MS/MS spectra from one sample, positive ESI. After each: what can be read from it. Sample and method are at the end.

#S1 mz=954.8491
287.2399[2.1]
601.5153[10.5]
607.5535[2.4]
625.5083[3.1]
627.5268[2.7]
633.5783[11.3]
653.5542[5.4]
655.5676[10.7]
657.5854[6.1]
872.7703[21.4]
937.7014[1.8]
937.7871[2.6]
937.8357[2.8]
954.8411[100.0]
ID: Composition C61H112NO6+; not identified further. Class: Glycerolipids. Retention 655 s.
Annotated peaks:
601.5153 C39H69O4+
625.5083 C40H67NO4+•
633.5783 C41H77O4+
653.5542 C43H73O4+
655.5676 C43H75O4+
657.5854 C43H77O4+
872.7703 C55H102NO6+
954.8411 C61H112NO6+ (precursor)

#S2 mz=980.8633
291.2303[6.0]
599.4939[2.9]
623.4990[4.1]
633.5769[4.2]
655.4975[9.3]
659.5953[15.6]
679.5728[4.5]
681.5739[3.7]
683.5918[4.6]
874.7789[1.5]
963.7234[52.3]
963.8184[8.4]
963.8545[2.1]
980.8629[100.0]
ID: Lipid: TG 60:6 (C63H110O6, [M+NH4]+). Retention 655 s.
Annotated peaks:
291.2303 C19H31O2+
623.4990 C41H67O4+
659.5953 C43H79O4+
980.8629 C63H114NO6+ (precursor)

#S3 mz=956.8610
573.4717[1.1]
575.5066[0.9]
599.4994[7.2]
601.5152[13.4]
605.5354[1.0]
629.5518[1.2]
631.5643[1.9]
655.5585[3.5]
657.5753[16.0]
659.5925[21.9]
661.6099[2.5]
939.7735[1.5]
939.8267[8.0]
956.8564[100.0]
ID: Composition C61H114NO6+; not identified further. Class: Glycerolipids. Retention 657 s.
Annotated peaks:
575.5066 C37H67O4+
599.4994 C39H67O4+
601.5152 C39H69O4+
629.5518 C41H73O4+
631.5643 C41H75O4+
659.5925 C43H79O4+
661.6099 C43H81O4+
956.8564 C61H114NO6+ (precursor)

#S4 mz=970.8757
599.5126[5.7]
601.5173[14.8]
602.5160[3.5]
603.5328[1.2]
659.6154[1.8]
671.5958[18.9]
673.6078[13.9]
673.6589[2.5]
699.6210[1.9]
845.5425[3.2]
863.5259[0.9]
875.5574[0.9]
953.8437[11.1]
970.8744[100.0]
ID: Composition C62H116NO6+; not identified further. Class: Glycerolipids. Retention 658 s.
Annotated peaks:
601.5173 C39H69O4+
602.5160 C38H68NO4+
603.5328 C39H71O4+
659.6154 C40H83O6+
671.5958 C44H79O4+
970.8744 C62H116NO6+ (precursor)

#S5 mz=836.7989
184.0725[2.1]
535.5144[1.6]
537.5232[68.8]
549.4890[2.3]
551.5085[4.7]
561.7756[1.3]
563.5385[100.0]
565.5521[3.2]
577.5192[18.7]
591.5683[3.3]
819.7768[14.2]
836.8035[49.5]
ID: Tentative composition C53H106NO5+. Retention 660 s.
Annotated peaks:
537.5232 C35H69O3+
563.5385 C37H71O3+
819.7768 C53H103O5+
836.8035 C53H106NO5+ (precursor)

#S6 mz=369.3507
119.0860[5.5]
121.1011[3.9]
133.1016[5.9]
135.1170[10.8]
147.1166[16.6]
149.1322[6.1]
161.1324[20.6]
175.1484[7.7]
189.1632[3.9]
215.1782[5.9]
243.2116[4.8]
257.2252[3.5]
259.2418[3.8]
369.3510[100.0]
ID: Composition C27H45+; not identified further. Class: Steroids and steroid derivatives. Retention 661 s.
Annotated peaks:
119.0860 C9H11+
121.1011 C9H13+
133.1016 C10H13+
135.1170 C10H15+
147.1166 C11H15+
149.1322 C11H17+
161.1324 C12H17+
175.1484 C13H19+
189.1632 C14H21+
215.1782 C16H23+
243.2116 C18H27+
257.2252 C19H29+
259.2418 C19H31+
369.3510 C27H45+ (precursor)

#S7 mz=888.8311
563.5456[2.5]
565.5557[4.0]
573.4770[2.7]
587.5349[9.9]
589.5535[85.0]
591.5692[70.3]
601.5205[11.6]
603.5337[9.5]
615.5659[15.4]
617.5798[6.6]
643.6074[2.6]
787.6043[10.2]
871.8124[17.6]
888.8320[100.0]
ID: Tentative composition C57H110NO5+. Retention 665 s.
Annotated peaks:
565.5557 C37H73O3+
589.5535 C39H73O3+
591.5692 C39H75O3+
603.5337 C39H71O4+
871.8124 C57H107O5+
888.8320 C57H110NO5+ (precursor)

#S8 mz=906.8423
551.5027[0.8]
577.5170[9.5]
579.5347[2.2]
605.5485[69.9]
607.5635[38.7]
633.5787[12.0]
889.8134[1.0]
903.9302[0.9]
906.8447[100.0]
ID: [M+NH4]+ of TG 54:1, C57H108O6 (rule-based lipid annotation). Retention 665 s.
Annotated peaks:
577.5170 C37H69O4+
605.5485 C39H73O4+
607.5635 C39H75O4+
633.5787 C41H77O4+
906.8447 C57H112NO6+ (precursor)

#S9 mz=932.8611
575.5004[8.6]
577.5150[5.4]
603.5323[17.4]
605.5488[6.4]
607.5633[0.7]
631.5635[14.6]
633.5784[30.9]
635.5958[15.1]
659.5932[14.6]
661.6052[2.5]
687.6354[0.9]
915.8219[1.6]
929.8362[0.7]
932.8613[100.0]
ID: [M+NH4]+ of TG 56:2, C59H110O6 (rule-based lipid annotation). Sum composition; the individual chains are not resolved. Retention 668 s.
Annotated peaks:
575.5004 C37H67O4+
577.5150 C37H69O4+
603.5323 C39H71O4+
605.5488 C39H73O4+
631.5635 C41H75O4+
633.5784 C41H77O4+
635.5958 C41H79O4+
659.5932 C43H79O4+
932.8613 C59H114NO6+ (precursor)

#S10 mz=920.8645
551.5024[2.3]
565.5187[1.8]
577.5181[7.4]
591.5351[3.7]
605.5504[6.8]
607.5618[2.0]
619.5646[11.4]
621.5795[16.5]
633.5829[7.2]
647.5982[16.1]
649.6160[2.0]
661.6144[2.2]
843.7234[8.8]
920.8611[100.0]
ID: [M+NH4]+ of TG 55:1, C58H110O6 (rule-based lipid annotation). Sum composition; the individual chains are not resolved. Retention 669 s.
Annotated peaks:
551.5024 C35H67O4+
565.5187 C36H69O4+
577.5181 C37H69O4+
591.5351 C38H71O4+
605.5504 C39H73O4+
607.5618 C39H75O4+
619.5646 C40H75O4+
621.5795 C40H77O4+
633.5829 C41H77O4+
647.5982 C42H79O4+
649.6160 C42H81O4+
661.6144 C43H81O4+
920.8611 C58H114NO6+ (precursor)

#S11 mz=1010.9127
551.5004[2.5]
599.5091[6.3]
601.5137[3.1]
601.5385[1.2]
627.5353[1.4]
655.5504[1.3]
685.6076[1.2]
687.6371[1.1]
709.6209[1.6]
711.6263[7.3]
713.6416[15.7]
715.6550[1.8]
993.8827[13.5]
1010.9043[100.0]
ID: Composition C65H120NO6+; not identified further. Retention 671 s.
Annotated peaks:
601.5385 C36H73O6+
627.5353 C41H71O4+
711.6263 C47H83O4+
713.6416 C47H85O4+
715.6550 C47H87O4+
993.8827 C65H117O6+
1010.9043 C65H120NO6+ (precursor)

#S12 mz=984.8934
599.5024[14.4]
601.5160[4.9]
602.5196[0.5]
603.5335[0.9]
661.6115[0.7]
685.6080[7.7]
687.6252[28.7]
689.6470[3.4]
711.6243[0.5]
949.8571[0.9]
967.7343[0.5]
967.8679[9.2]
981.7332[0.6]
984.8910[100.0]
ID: Lipid: TG 60:4 (C63H114O6, [M+NH4]+). Retention 673 s.
Annotated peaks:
599.5024 C39H67O4+
601.5160 C39H69O4+
685.6080 C45H81O4+
687.6252 C45H83O4+
689.6470 C45H85O4+
967.8679 C63H115O6+
984.8910 C63H118NO6+ (precursor)

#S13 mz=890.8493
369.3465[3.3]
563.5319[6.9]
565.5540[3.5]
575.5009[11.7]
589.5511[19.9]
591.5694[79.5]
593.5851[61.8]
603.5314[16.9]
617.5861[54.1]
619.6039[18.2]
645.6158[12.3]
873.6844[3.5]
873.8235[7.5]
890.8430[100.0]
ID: [M+NH4]+ of C57H108O5. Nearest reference: TG O-54:2; the fit is partial. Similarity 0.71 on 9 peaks. Retention 678 s.
Annotated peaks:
591.5694 C39H75O3+
593.5851 C39H77O3+
617.5861 C41H77O3+
619.6039 C41H79O3+
890.8430 C57H112NO5+ (precursor)

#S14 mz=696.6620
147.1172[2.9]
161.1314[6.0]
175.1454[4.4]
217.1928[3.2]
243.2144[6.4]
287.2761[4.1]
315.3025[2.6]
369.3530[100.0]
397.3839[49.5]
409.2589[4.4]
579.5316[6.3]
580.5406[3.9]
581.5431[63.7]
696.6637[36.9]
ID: CE 20:1, C47H82O2, [M+NH4]+; cholesteryl ester by its class-specific fragments. Double-bond position and branching are not determined. Retention 680 s.
Annotated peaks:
161.1314 C12H17+
369.3530 C27H45+
397.3839 C29H49+
696.6637 C47H86NO2+ (precursor)

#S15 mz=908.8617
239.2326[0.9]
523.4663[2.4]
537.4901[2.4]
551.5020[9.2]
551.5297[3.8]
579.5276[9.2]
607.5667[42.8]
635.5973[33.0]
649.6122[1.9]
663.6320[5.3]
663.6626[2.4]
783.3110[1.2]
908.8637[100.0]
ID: [M+NH4]+ of TG 54:0, C57H110O6 (rule-based lipid annotation). Only the total of carbons and double bonds is known. Retention 681 s.
Annotated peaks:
537.4901 C34H65O4+
551.5020 C35H67O4+
607.5667 C39H75O4+
635.5973 C41H79O4+
649.6122 C42H81O4+
663.6320 C43H83O4+
663.6626 C44H87O3+
908.8637 C57H114NO6+ (precursor)

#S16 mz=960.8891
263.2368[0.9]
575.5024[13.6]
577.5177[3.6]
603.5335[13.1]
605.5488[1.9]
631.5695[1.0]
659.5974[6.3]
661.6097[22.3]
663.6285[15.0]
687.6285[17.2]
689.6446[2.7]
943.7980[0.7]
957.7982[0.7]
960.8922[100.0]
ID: [M+NH4]+ of TG 58:2, C61H114O6 (rule-based lipid annotation). Sum composition; the individual chains are not resolved. Retention 683 s.
Annotated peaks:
575.5024 C37H67O4+
577.5177 C37H69O4+
603.5335 C39H71O4+
605.5488 C39H73O4+
631.5695 C41H75O4+
659.5974 C43H79O4+
661.6097 C43H81O4+
663.6285 C43H83O4+
687.6285 C45H83O4+
689.6446 C45H85O4+
960.8922 C61H118NO6+ (precursor)

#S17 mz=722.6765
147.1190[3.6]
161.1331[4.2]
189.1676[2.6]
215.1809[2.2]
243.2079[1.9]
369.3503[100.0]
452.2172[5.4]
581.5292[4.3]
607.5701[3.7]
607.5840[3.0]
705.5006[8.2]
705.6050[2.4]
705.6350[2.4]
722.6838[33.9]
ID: Level 3: CE 22:2 | C49H84O2 | [M+NH4]+. The chain is known only by its carbons and double bonds. Retention 687 s.
Annotated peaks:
161.1331 C12H17+
369.3503 C27H45+
581.5292 C40H69O2+
722.6838 C49H88NO2+ (precursor)

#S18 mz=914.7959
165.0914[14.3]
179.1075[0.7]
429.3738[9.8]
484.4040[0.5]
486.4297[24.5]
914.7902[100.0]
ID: No annotation. Retention 688 s.

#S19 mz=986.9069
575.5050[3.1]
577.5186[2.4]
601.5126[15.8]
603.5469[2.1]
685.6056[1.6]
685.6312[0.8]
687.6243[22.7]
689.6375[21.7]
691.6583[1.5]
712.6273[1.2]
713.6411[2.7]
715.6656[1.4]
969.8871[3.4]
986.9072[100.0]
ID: Level 3: TG 60:3 | C63H116O6 | [M+NH4]+. Only the total of carbons and double bonds is known. Retention 689 s.
Annotated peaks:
575.5050 C37H67O4+
577.5186 C37H69O4+
687.6243 C45H83O4+
691.6583 C45H87O4+
713.6411 C47H85O4+
969.8871 C63H117O6+
986.9072 C63H120NO6+ (precursor)

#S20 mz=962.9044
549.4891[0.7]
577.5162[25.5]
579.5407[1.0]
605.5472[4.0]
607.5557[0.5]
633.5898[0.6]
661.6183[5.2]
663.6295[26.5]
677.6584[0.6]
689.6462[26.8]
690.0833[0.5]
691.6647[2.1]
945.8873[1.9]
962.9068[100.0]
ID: Lipid: TG 58:1 (C61H116O6, [M+NH4]+). Only the total of carbons and double bonds is known. Retention 698 s.
Annotated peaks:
577.5162 C37H69O4+
605.5472 C39H73O4+
663.6295 C43H83O4+
689.6462 C45H85O4+
945.8873 C61H117O6+
962.9068 C61H120NO6+ (precursor)

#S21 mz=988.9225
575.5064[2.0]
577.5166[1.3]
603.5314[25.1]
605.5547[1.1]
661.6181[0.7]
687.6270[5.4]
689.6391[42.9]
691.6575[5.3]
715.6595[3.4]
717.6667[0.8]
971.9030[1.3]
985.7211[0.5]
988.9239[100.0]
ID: [M+NH4]+ of TG 60:2, C63H118O6 (rule-based lipid annotation). Retention 699 s.
Annotated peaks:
575.5064 C37H67O4+
603.5314 C39H71O4+
687.6270 C45H83O4+
691.6575 C45H87O4+
715.6595 C47H87O4+
988.9239 C63H122NO6+ (precursor)

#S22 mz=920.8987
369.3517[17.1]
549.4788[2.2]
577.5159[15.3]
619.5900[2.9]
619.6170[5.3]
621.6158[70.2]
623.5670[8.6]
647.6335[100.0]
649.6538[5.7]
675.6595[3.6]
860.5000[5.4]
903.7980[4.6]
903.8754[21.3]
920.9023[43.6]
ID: Tentative composition C59H118NO5+. Retention 711 s.
Annotated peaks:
369.3517 C27H45+
621.6158 C41H81O3+
647.6335 C43H83O3+
903.8754 C59H115O5+
920.9023 C59H118NO5+ (precursor)

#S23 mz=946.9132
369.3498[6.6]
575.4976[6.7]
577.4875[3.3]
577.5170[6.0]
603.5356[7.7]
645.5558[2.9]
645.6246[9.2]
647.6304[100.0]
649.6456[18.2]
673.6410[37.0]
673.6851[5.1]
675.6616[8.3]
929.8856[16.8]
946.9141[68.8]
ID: Composition C61H120NO5+; not identified further. Class: Glycerolipids. Retention 712 s.
Annotated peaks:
369.3498 C27H45+
577.5170 C37H69O4+
647.6304 C43H83O3+
649.6456 C43H85O3+
673.6410 C44H83NO3+•
673.6851 C46H89O2+
675.6616 C45H87O3+
929.8856 C61H117O5+
946.9141 C61H120NO5+ (precursor)

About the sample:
Organism: Homo sapiens
Sample: clinical group: control; material: plasma
Project: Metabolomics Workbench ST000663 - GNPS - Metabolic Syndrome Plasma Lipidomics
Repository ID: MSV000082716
